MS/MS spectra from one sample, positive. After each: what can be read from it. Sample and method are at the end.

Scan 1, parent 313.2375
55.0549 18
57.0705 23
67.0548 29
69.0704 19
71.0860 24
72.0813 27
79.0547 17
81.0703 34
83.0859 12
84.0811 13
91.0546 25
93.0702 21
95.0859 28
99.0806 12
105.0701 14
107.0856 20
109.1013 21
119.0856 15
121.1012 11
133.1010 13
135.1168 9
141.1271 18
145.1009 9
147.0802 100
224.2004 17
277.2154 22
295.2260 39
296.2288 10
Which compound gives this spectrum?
Best formula C18H32O4 as [M+H]+; not identified further. Retention 2.7 min.
Peaks:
- 295.2260 C18H31O3+ loss of H2O
- 277.2154 C18H29O2+ loss of 2 H2O
- 147.0802 C10H11O+
- 145.1009 C11H13+
- 141.1271 C9H17O+
- 135.1168 C10H15+
- 133.1010 C10H13+
- 121.1012 C9H13+
- 119.0856 C9H11+
- 109.1013 C8H13+
- 107.0856 C8H11+
- 105.0701 C8H9+
- 99.0806 C6H11O+
- 95.0859 C7H11+
- 93.0702 C7H9+
- 91.0546 C7H7+
- 83.0859 C6H11+
- 81.0703 C6H9+
- 79.0547 C6H7+
- 71.0860 C5H11+
- 69.0704 C5H9+
- 67.0548 C5H7+
- 57.0705 C4H9+
- 55.0549 C4H7+

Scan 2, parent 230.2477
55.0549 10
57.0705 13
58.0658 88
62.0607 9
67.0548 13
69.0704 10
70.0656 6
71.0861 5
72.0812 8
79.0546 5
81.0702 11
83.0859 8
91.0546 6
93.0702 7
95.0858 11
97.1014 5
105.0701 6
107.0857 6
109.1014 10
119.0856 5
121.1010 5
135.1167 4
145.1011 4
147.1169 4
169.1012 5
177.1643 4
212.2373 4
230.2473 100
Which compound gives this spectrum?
Ion formula C14H32NO+; adduct and structure open. (p = 1.00). Retention 2.8 min.
Peaks:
- 230.2473 precursor
- 212.2373 C14H30N+ loss of H2O
- 109.1014 C8H13+
- 97.1014 C7H13+
- 95.0858 C7H11+
- 83.0859 C6H11+
- 81.0702 C6H9+
- 71.0861 C5H11+
- 69.0704 C5H9+
- 67.0548 C5H7+
- 57.0705 C4H9+
- 55.0549 C4H7+

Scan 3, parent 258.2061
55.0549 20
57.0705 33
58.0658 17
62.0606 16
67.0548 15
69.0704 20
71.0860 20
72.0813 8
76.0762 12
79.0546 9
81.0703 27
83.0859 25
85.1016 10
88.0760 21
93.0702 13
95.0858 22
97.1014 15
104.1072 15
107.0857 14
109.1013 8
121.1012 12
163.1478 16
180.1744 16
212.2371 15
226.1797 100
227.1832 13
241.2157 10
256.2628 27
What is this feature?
Ion formula C14H28NO3+; adduct and structure open. (p = 0.99). Retention 2.8 min.
Structure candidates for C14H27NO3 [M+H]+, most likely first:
- N-Lauroylglycine, CCCCCCCCCCCC(=O)NCC(=O)O 0.08
- 14-amino-14-oxotetradecanoic acid, NC(=O)CCCCCCCCCCCCC(=O)O (in silico) 0.04
- none of these 0.88
Peaks:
- 226.1797 C13H24NO2+ loss of CH4O
- 180.1744 C12H22N+ loss of C2H6O3
- 163.1478 C12H19+ loss of C2H9NO3
- 121.1012 C9H13+
- 109.1013 C8H13+
- 107.0857 C8H11+
- 104.1072 C5H14NO+
- 97.1014 C7H13+
- 95.0858 C7H11+
- 93.0702 C7H9+
- 88.0760 C4H10NO+
- 85.1016 C6H13+
- 83.0859 C6H11+
- 81.0703 C6H9+
- 79.0546 C6H7+
- 76.0762 C3H10NO+
- 72.0813 C4H10N+
- 71.0860 C5H11+
- 69.0704 C5H9+
- 67.0548 C5H7+
- 62.0606 C2H8NO+
- 58.0658 C3H8N+
- 57.0705 C4H9+
- 55.0549 C4H7+

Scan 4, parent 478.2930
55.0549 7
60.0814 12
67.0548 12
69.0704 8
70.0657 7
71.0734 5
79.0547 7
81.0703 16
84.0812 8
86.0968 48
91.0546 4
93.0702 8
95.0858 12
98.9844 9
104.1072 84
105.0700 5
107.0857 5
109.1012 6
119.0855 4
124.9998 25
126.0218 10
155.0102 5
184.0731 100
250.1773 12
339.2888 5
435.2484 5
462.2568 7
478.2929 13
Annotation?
LPC 15:2, C23H44NO7P, [M+H]+; lysophosphatidylcholine by its class-specific fragments. Retention 2.8 min.
Peaks:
- 478.2929 precursor
- 339.2888 C21H39O3+
- 184.0731 C5H15NO4P+
- 155.0102 C3H8O5P+
- 124.9998 C2H6O4P+
- 119.0855 C9H11+
- 109.1012 C8H13+
- 107.0857 C8H11+
- 105.0700 C8H9+
- 104.1072 C5H14NO+
- 98.9844 H4O4P+
- 95.0858 C7H11+
- 93.0702 C7H9+
- 91.0546 C7H7+
- 86.0968 C5H12N+
- 84.0812 C5H10N+
- 81.0703 C6H9+
- 79.0547 C6H7+
- 70.0657 C4H8N+
- 69.0704 C5H9+
- 67.0548 C5H7+
- 60.0814 C3H10N+
- 55.0549 C4H7+

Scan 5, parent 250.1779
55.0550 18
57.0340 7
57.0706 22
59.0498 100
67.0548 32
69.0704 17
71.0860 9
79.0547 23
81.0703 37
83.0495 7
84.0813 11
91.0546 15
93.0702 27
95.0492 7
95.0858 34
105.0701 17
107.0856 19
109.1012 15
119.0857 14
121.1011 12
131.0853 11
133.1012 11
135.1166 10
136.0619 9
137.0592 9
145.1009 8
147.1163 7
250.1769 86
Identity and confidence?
Ion formula C13H25NNaO2+; adduct and structure open. This ion alone may not settle the call. (p = 0.97). Retention 2.7 min.
Peaks:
- 250.1769 precursor
- 147.1163 C11H15+
- 145.1009 C11H13+
- 135.1166 C10H15+
- 133.1012 C10H13+
- 131.0853 C10H11+
- 121.1011 C9H13+
- 119.0857 C9H11+
- 109.1012 C8H13+
- 107.0856 C8H11+
- 105.0701 C8H9+
- 95.0858 C7H11+
- 95.0492 C6H7O+
- 93.0702 C7H9+
- 91.0546 C7H7+
- 84.0813 C5H10N+
- 83.0495 C5H7O+
- 81.0703 C6H9+
- 79.0547 C6H7+
- 71.0860 C5H11+
- 69.0704 C5H9+
- 67.0548 C5H7+
- 59.0498 C3H7O+
- 57.0706 C4H9+
- 57.0340 C3H5O+
- 55.0550 C4H7+

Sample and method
Organism or sample type: Mus musculus
Instrument: Q Exactive Plus
Material: large intestine tissue
Time: 10 days of treatment
Intestine segment position: B
Treatment: benznidazole
Health: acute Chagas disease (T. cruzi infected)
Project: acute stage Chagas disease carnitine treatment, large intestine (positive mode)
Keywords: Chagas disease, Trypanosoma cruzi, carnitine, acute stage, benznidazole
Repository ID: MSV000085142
